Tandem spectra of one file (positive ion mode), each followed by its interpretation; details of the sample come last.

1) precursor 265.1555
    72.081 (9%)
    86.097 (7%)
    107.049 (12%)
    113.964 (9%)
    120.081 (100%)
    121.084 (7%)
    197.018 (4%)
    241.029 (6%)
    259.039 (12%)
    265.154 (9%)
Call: C14H21N2O3+; most likely C14H20N2O3 as [M+H]+. No structure assigned. Likely class: Carboxylic acids and derivatives. Confidence 0.93. It comes off at 1.6 min.
Candidates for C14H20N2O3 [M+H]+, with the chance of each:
- 0.09 Phenylalanylvaline, CC(C)C(NC(=O)C(N)Cc1ccccc1)C(=O)O
- 0.05 CC(C)C(NC(=O)CNCc1ccccc1)C(=O)O
- 0.86 something else
Peaks:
- 72.081: C4H10N+
- 86.097: C5H12N+
- 107.049: C7H7O+
- 120.081: C8H10N+
- 265.154: C14H21N2O3+ (precursor)

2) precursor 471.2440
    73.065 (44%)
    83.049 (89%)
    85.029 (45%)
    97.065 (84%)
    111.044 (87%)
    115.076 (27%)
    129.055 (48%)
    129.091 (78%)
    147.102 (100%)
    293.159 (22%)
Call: C20H39O12+; most likely C20H38O12 as [M+H]+. No structure assigned. Confidence 0.97. It comes off at 1.6 min.
Peaks:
- 73.065: C4H9O+
- 83.049: C5H7O+
- 85.029: C4H5O2+
- 97.065: C6H9O+
- 111.044: C6H7O2+
- 115.076: C6H11O2+
- 129.055: C6H9O3+
- 129.091: C7H13O2+
- 147.102: C7H15O3+
- 293.159: C13H25O7+

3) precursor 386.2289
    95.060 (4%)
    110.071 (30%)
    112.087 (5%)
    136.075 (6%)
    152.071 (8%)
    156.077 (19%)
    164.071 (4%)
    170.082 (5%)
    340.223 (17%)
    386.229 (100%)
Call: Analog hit: a known compound | CCC(C)C(C)NC(Cc1cnc[nH]1)C(=O)O | [M+H]+ | delta +146.0579 | +C6H10O4. (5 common, 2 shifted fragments) So [M+H]+ of C18H31N3O6. The scaffold is a hypothesis. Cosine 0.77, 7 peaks. It comes off at 1.7 min.
Peaks:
- 95.060: C5H7N2+
- 110.071: C5H8N3+
- 112.087: C5H10N3+
- 156.077: C6H10N3O2+
- 340.223: C17H30N3O4+
- 386.229: C18H32N3O6+ (precursor)

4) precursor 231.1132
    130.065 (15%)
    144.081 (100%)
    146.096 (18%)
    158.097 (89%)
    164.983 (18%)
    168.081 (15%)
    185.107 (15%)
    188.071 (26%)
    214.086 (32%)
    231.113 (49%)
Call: Formula C13H14N2O2, ion [M+H]+. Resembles Tetrahydroharman-3-carboxylic acid (C1c2c([nH]c3ccccc23)C(C)NC1C(=O)O) but not peak for peak; possibly an isomer. Class: Alkaloids and derivatives / Harmala alkaloids. It comes off at 1.8 min.
Peaks:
- 130.065: C9H8N+
- 144.081: C10H10N+
- 158.097: C11H12N+
- 168.081: C12H10N+
- 185.107: C12H13N2+
- 188.071: C11H10NO2+
- 214.086: C13H12NO2+
- 231.113: C13H15N2O2+ (precursor)

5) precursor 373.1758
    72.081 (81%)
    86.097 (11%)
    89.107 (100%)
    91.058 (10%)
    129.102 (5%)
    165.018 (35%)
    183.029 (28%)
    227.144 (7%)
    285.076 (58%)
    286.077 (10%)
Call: C20H25N2O5+; most likely C20H24N2O5 as [M+H]+. No structure assigned. Confidence 0.96. It comes off at 2.1 min.
Candidates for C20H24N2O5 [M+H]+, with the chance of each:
- 0.12 NCCCCNCc1c(O)cc2c(c1O)C(=O)CC(c1ccc(O)cc1)O2 (in silico)
- 0.88 something else
Peaks:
- 72.081: C4H10N+
- 86.097: C5H12N+
- 89.107: C4H13N2+
- 129.102: C6H13N2O+
- 165.018: C8H5O4+
- 183.029: C8H7O5+
- 227.144: C16H19O+
- 285.076: C16H13O5+

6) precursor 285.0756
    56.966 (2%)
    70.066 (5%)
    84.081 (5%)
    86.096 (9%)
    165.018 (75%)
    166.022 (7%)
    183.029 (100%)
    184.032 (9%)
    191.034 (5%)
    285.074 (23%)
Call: Composition C16H13O5+; not identified further. Confidence 1.00. It comes off at 2.2 min.
Peaks:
- 165.018: C8H5O4+
- 183.029: C8H7O5+
- 191.034: C10H7O4+
- 285.074: C16H13O5+ (precursor)

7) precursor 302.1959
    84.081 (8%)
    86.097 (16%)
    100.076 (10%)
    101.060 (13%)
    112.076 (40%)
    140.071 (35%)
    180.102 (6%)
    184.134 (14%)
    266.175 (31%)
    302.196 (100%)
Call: C15H28NO5+; most likely C15H27NO5 as [M+H]+. No structure assigned. Confidence 0.89. It comes off at 2.2 min.
Peaks:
- 84.081: C5H10N+
- 86.097: C5H12N+
- 100.076: C5H10NO+
- 101.060: C5H9O2+
- 112.076: C6H10NO+
- 140.071: C7H10NO2+
- 184.134: C10H18NO2+
- 266.175: C15H24NO3+
- 302.196: C15H28NO5+ (precursor)

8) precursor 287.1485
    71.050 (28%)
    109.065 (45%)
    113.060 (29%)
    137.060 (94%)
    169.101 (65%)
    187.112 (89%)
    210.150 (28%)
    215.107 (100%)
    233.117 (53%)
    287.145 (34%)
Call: C14H23O6+; most likely C14H22O6 as [M+H]+. No structure assigned. Confidence 0.91. It comes off at 2.5 min.
Peaks:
- 71.050: C4H7O+
- 109.065: C7H9O+
- 113.060: C6H9O2+
- 137.060: C8H9O2+
- 169.101: C13H13+
- 187.112: C13H15O+
- 215.107: C14H15O2+
- 233.117: C14H17O3+

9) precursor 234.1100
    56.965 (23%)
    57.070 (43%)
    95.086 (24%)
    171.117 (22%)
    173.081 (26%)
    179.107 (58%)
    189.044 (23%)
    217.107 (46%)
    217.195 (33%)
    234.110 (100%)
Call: Composition C11H17NNaO3+; not identified further. Another ion of the same compound would help confirm this. Confidence 0.97. It comes off at 2.6 min.
Peaks:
- 57.070: C4H9+
- 95.086: C7H11+
- 173.081: C9H12NNaO+•
- 179.107: C11H15O2+
- 217.107: C11H16NNaO2+•
- 234.110: C11H17NNaO3+ (precursor)

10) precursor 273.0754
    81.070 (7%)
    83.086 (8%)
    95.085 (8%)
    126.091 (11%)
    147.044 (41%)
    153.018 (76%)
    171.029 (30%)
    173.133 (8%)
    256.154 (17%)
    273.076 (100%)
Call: Composition C15H13O5+; not identified further. Confidence 1.00. It comes off at 2.8 min.
Candidates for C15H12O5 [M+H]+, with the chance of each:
- 0.23 Naringenin chalcone, O=C(C=Cc1ccc(O)cc1)c1c(O)cc(O)cc1O
- 0.06 naringenin, O=C1CC(c2ccc(O)cc2)Oc2cc(O)cc(O)c21
- 0.71 something else
Peaks:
- 147.044: C9H7O2+
- 153.018: C7H5O4+
- 171.029: C7H7O5+
- 273.076: C15H13O5+ (precursor)

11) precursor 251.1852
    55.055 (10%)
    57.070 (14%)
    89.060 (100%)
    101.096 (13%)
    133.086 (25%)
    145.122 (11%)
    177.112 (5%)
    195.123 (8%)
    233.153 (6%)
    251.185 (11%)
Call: C12H26O5, [M+H]+: Tetraethyleneglycol monobutyl ether or an isomer (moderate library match). O(CCOCCCC)CCOCCOCCO. It comes off at 3.0 min.
Peaks:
- 55.055: C4H7+
- 57.070: C4H9+
- 89.060: C4H9O2+
- 101.096: C6H13O+
- 133.086: C6H13O3+
- 145.122: C8H17O2+
- 177.112: C8H17O4+
- 195.123: C8H19O5+
- 251.185: C12H27O5+ (precursor)

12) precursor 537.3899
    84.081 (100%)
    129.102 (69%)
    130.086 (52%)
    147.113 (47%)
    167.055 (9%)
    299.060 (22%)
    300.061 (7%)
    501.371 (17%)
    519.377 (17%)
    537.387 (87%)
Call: C30H53N2O6+; most likely C30H52N2O6 as [M+H]+. No structure assigned. Likely class: Steroids and steroid derivatives. Confidence 0.96. It comes off at 3.1 min.
Candidates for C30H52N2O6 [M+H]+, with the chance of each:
- 0.07 Lys-bMCA, CC(CCC(=O)NC(CCCCN)C(=O)O)C1CCC2C3C(O)C(O)C4CC(O)CCC4(C)C3CCC12C (in silico)
- 0.05 Lys-CA, CC(CCC(=O)NC(CCCCN)C(=O)O)C1CCC2C3C(O)CC4CC(O)CCC4(C)C3CC(O)C12C
- 0.88 something else
Peaks:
- 84.081: C5H10N+
- 129.102: C6H13N2O+
- 130.086: C6H12NO2+
- 147.113: C6H15N2O2+
- 167.055: C5H11O6+
- 501.371: C30H49N2O4+
- 519.377: C30H51N2O5+
- 537.387: C30H53N2O6+ (precursor)

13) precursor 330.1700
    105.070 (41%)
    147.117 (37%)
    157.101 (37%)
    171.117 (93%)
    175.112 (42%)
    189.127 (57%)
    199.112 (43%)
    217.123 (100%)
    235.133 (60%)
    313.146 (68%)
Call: Composition C19H24NO4+; not identified further. Confidence 0.98. It comes off at 3.1 min.
Peaks:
- 105.070: C8H9+
- 147.117: C11H15+
- 157.101: C12H13+
- 171.117: C13H15+
- 175.112: C12H15O+
- 189.127: C13H17O+
- 199.112: C14H15O+
- 217.123: C14H17O2+
- 235.133: C14H19O3+

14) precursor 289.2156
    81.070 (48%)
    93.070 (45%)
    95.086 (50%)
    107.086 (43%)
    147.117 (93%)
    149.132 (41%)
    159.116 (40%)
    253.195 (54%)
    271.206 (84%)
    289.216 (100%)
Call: [M+H]+ of C19H28O2. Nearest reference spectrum Dehydroepiandrosterone, CC12CCC3C(CC=C4CC(O)CCC43C)C1CCC2=O; the fit is partial, so an isomer is as likely. The spectrum does not separate it from androstanedione (CC12CCC3C(CCC4CC(=O)CCC43C)C1CCC2=O). It comes off at 3.1 min.
Peaks:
- 81.070: C6H9+
- 93.070: C7H9+
- 95.086: C7H11+
- 107.086: C8H11+
- 147.117: C11H15+
- 149.132: C11H17+
- 159.116: C12H15+
- 253.195: C19H25+
- 271.206: C19H27O+
- 289.216: C19H29O2+ (precursor)

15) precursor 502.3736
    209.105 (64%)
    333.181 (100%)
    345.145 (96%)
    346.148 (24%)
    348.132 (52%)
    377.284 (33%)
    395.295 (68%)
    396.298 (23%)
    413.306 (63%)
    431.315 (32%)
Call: Composition C27H52NO7+; not identified further. Likely class: Steroids and steroid derivatives. Confidence 0.95. It comes off at 3.2 min.
Peaks:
- 209.105: C11H15NO3+•
- 413.306: C27H41O3+
- 431.315: C27H43O4+

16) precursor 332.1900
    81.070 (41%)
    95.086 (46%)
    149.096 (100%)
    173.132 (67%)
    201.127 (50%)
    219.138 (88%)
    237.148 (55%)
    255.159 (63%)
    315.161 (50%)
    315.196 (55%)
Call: Composition C16H30NO4S+; not identified further. Confidence 0.90. It comes off at 3.2 min.
Peaks:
- 81.070: C6H9+
- 95.086: C7H11+
- 149.096: C10H13O+
- 173.132: C13H17+
- 201.127: C14H17O+
- 219.138: C14H19O2+
- 237.148: C14H21O3+
- 255.159: C14H23O4+
- 315.161: C16H27O4S+

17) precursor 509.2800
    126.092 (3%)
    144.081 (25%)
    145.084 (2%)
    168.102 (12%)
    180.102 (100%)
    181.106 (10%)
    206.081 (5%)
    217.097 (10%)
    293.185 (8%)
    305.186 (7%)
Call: No annotation. It comes off at 3.3 min.

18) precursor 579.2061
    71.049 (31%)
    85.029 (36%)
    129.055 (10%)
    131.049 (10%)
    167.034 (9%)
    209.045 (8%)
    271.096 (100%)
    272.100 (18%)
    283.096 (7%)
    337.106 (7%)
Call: C28H35O13+; most likely C28H34O13 as [M+H]+. No structure assigned. Likely class: Flavonoids. Confidence 1.00. It comes off at 3.4 min.
Peaks:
- 71.049: C4H7O+
- 85.029: C4H5O2+
- 129.055: C6H9O3+
- 131.049: C9H7O+
- 167.034: C8H7O4+
- 209.045: C10H9O5+
- 271.096: C16H15O4+
- 283.096: C17H15O4+
- 337.106: C20H17O5+

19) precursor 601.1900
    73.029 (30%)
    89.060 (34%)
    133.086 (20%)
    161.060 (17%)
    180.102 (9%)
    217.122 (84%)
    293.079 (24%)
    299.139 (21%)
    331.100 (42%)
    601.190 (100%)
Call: C28H34NaO13+; most likely C28H34O13 as [M+Na]+. No structure assigned. Likely class: Flavonoids. Another ion of the same compound would help confirm this. Confidence 0.93. It comes off at 3.4 min.
Peaks:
- 73.029: C3H5O2+
- 89.060: C4H9O2+
- 133.086: C6H13O3+
- 161.060: C10H9O2+
- 217.122: C14H17O2+
- 299.139: C20H20NaO+
- 601.190: C28H34NaO13+ (precursor)

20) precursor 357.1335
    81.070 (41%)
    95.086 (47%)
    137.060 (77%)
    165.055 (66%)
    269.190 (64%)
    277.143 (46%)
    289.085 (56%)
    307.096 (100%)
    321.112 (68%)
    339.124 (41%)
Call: Composition C20H21O6+; not identified further. Confidence 0.97. It comes off at 3.4 min.
Peaks:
- 81.070: C6H9+
- 95.086: C7H11+
- 137.060: C8H9O2+
- 165.055: C9H9O3+
- 289.085: C19H13O3+
- 307.096: C19H15O4+
- 321.112: C20H17O4+
- 339.124: C20H19O5+

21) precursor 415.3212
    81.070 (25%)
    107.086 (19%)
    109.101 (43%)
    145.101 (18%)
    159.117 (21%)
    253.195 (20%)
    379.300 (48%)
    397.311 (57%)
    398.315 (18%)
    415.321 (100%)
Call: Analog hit: 5beta-Bufol | CC(CCCC(C)(O)CO)C1CCC2C3C(O)CC4CC(O)CCC4(C)C3CC(O)C12C | [M+H-2H2O]+ | delta -2.0157 | -H2. (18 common, 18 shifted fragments) That gives C27H43O3+. The scaffold is a hypothesis. It comes off at 3.4 min.
Peaks:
- 107.086: C8H11+
- 109.101: C8H13+
- 145.101: C11H13+
- 159.117: C12H15+
- 253.195: C19H25+
- 379.300: C27H39O+
- 397.311: C27H41O2+
- 415.321: C27H43O3+ (precursor)

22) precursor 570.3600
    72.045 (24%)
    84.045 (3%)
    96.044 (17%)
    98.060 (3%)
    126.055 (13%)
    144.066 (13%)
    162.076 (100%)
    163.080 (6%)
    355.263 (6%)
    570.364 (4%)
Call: C30H52NO9+; most likely C30H51NO9 as [M+H]+. No structure assigned. Likely class: Steroids and steroid derivatives. Confidence 0.96. It comes off at 3.5 min.
Peaks:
- 72.045: C3H6NO+
- 96.044: C5H6NO+
- 126.055: C6H8NO2+
- 144.066: C6H10NO3+
- 162.076: C6H12NO4+
- 570.364: C30H52NO9+ (precursor)

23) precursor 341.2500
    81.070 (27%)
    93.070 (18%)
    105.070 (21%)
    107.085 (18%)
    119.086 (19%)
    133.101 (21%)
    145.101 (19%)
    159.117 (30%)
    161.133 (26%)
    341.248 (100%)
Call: Composition C23H33O2+; not identified further. Confidence 1.00. It comes off at 3.5 min.
Peaks:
- 81.070: C6H9+
- 93.070: C7H9+
- 105.070: C8H9+
- 107.085: C8H11+
- 119.086: C9H11+
- 133.101: C10H13+
- 145.101: C11H13+
- 159.117: C12H15+
- 161.133: C12H17+
- 341.248: C23H33O2+ (precursor)

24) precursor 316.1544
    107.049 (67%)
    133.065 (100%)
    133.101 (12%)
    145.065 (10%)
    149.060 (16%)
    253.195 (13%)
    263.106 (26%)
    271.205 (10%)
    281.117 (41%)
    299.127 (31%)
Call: Composition C18H22NO4+; not identified further. Likely class: Furanoid lignans. Confidence 1.00. It comes off at 3.7 min.
Peaks:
- 107.049: C7H7O+
- 133.065: C9H9O+
- 133.101: C10H13+
- 145.065: C10H9O+
- 149.060: C9H9O2+
- 263.106: C18H15O2+
- 281.117: C18H17O3+
- 299.127: C18H19O4+

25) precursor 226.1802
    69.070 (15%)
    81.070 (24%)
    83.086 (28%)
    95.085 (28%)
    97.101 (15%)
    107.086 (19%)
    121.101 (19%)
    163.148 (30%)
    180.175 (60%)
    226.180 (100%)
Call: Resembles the [M+H-H2O]+ spectrum of FA 13:1;O2 (m/z 227.1642); the precursor differs by +HN -O. 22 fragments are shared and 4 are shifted. That gives C13H24NO2+. Treat the relationship as a lead only. It comes off at 3.7 min.
Peaks:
- 69.070: C5H9+
- 81.070: C6H9+
- 83.086: C6H11+
- 95.085: C7H11+
- 97.101: C7H13+
- 107.086: C8H11+
- 121.101: C9H13+
- 163.148: C12H19+
- 180.175: C12H22N+
- 226.180: C13H24NO2+ (precursor)

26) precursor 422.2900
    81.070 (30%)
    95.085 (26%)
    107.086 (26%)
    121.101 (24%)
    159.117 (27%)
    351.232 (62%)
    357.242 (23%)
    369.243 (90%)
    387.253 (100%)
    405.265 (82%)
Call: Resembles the [M+NH4]+ spectrum of Dehydrocholic acid (CC(CCC(=O)O)C1CCC2C3C(=O)CC4CC(=O)CCC4(C)C3CC(=O)C12C, m/z 420.2744); the precursor differs by +H2. 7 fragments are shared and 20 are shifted. That gives C24H36O5 ([M+NH4]+). The scaffold is a hypothesis. It comes off at 3.9 min.
Peaks:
- 81.070: C6H9+
- 95.085: C7H11+
- 107.086: C8H11+
- 121.101: C9H13+
- 159.117: C12H15+
- 351.232: C24H31O2+
- 369.243: C24H33O3+
- 387.253: C24H35O4+
- 405.265: C24H37O5+

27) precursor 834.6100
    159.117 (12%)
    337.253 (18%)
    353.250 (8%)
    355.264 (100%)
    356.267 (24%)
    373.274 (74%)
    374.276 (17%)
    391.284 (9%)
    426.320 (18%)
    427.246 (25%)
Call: Tentative: cholic acid (C24H40O5, [2M+NH4]+), CC(CCC(=O)O)C1CCC2C3C(O)CC4CC(O)CCC4(C)C3CC(O)C12C, or a close isomer. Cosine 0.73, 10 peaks. It comes off at 3.9 min.
Peaks:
- 337.253: C24H33O+
- 355.264: C24H35O2+
- 373.274: C24H37O3+
- 391.284: C24H39O4+
- 426.320: C24H44NO5+

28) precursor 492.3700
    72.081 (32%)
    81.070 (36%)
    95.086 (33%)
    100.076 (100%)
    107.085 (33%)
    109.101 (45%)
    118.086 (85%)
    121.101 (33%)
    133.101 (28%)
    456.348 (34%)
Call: Composition C29H50NO5+; not identified further. Likely class: Steroids and steroid derivatives. Confidence 1.00. It comes off at 4.1 min.
Peaks:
- 72.081: C4H10N+
- 81.070: C6H9+
- 95.086: C7H11+
- 100.076: C5H10NO+
- 107.085: C8H11+
- 109.101: C8H13+
- 118.086: C5H12NO2+
- 121.101: C9H13+
- 133.101: C10H13+
- 456.348: C29H46NO3+

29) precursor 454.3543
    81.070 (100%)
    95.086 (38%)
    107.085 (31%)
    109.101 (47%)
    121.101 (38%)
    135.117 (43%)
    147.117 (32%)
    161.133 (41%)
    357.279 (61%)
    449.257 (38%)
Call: Composition C26H48NO5+; not identified further. Confidence 0.96. It comes off at 4.3 min.
Peaks:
- 81.070: C6H9+
- 95.086: C7H11+
- 107.085: C8H11+
- 109.101: C8H13+
- 121.101: C9H13+
- 135.117: C10H15+
- 147.117: C11H15+
- 161.133: C12H17+
- 357.279: C24H37O2+

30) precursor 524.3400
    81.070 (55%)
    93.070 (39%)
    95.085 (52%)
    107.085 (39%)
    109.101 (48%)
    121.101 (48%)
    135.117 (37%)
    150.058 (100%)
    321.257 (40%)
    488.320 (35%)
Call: Composition C29H50NO5S+; not identified further. Likely class: Steroids and steroid derivatives. Confidence 1.00. It comes off at 4.4 min.
Peaks:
- 81.070: C6H9+
- 93.070: C7H9+
- 95.085: C7H11+
- 107.085: C8H11+
- 109.101: C8H13+
- 121.101: C9H13+
- 135.117: C10H15+
- 150.058: C5H12NO2S+
- 488.320: C29H46NO3S+

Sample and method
Organism or sample type: Rattus norvegicus
MS platform: Q Exactive
Preparation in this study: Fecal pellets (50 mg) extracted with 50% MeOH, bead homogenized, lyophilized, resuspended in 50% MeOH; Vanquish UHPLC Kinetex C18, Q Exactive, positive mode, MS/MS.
Material: feces
Title: ONR RatStudy
